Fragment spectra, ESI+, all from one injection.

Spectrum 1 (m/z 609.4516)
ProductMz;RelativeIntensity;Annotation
55.0551;18;C4H7+
57.0344;9;C3H5O+
67.0551;56;C5H7+
69.0707;17;C5H9+
79.0549;51;C6H7+
81.0706;58;C6H9+
91.0548;47;C7H7+
93.0705;52;C7H9+
95.0861;42;C7H11+
105.0703;40;C8H9+
107.0860;28;C8H11+
109.1016;16;C8H13+
117.0701;18;C9H9+
119.0859;31;C9H11+
121.1016;20;C9H13+
131.0857;27;C10H11+
133.1013;24;C10H13+
135.1170;12;C10H15+
143.0863;9;C11H11+
145.1011;27;C11H13+
147.1171;14;C11H15+
157.1011;10;C12H13+
159.1168;16;C12H15+
171.1181;9;C13H15+
173.1328;9;C13H17+
219.1745;44;C15H23O+
275.2007;30;C18H27O2+
609.4514;100;precursor
ID: The ion is C39H61O5+. Confidence 0.93. CE 27.5.

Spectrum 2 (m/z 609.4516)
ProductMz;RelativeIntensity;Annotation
55.0551;11;C4H7+
67.0551;18;C5H7+
69.0707;10;C5H9+
79.0550;11;C6H7+
81.0706;19;C6H9+
91.0549;11;C7H7+
93.0704;14;C7H9+
95.0861;17;C7H11+
105.0704;11;C8H9+
107.0860;10;C8H11+
109.1016;8;C8H13+
119.0858;10;C9H11+
129.0701;10;C10H9+
131.0858;10;C10H11+
133.1013;8;C10H13+
143.0856;11;C11H11+
145.1013;11;C11H13+
155.0856;10;C12H11+
157.1013;11;C12H13+
159.1169;8;C12H15+
169.1012;15;C13H13+
171.1169;10;C13H15+
183.1170;14;C14H15+
195.1171;8;C15H15+
197.1326;10;C15H17+
517.4048;11;C36H53O2+ (loss of C3H8O3)
591.4415;17;C39H59O4+ (loss of H2O)
609.4512;100;precursor
ID: The ion is C39H61O5+. Confidence 0.95. CE 27.5.

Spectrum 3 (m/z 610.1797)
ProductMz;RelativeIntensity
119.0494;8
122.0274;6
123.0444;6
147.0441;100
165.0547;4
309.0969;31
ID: Unknown. CE 27.5.

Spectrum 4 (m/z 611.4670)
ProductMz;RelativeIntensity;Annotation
55.0551;12;C4H7+
67.0550;31;C5H7+
69.0707;11;C5H9+
79.0549;22;C6H7+
81.0706;28;C6H9+
91.0548;20;C7H7+
93.0705;22;C7H9+
95.0861;26;C7H11+
105.0703;21;C8H9+
107.0859;16;C8H11+
109.1015;10;C8H13+
117.0702;10;C9H9+
119.0859;19;C9H11+
121.1014;11;C9H13+
131.0859;16;C10H11+
133.1014;14;C10H13+
135.1168;9;C10H15+
143.0854;9;C11H11+
145.1013;16;C11H13+
147.1169;11;C11H15+
157.1013;9;C12H13+
159.1171;14;C12H15+
161.1327;9;C12H17+
173.1328;9;C13H17+
259.2056;13;C18H27O+
333.2416;9;
335.2580;12;C21H35O3+
611.4668;100;precursor
ID: The ion is C39H63O5+. Confidence 0.99. CE 27.5.

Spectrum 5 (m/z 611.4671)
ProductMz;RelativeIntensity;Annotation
55.0552;11;C4H7+
67.0551;20;C5H7+
69.0707;10;C5H9+
79.0549;12;C6H7+
81.0706;18;C6H9+
91.0548;11;C7H7+
93.0704;14;C7H9+
95.0861;16;C7H11+
105.0703;11;C8H9+
107.0861;9;C8H11+
109.1016;9;C8H13+
117.0702;8;C9H9+
119.0857;10;C9H11+
129.0700;9;C10H9+
131.0858;14;C10H11+
133.1012;8;C10H13+
143.0856;11;C11H11+
145.1012;12;C11H13+
155.0855;7;C12H11+
157.1013;12;C12H13+
159.1169;9;C12H15+
169.1012;8;C13H13+
171.1169;9;C13H15+
183.1172;7;C14H15+
185.1325;7;C14H17+
519.4200;10;C36H55O2+ (loss of C3H8O3)
593.4556;16;
611.4675;100;precursor
ID: The ion is C39H63O5+. Confidence 0.99. CE 27.5.

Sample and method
Organism listed for the study: Musa balbisiana
Acquired on: Q Exactive
Data set: Reference metabolome of Musa balbisiana, several tissues, redundant spectra removed
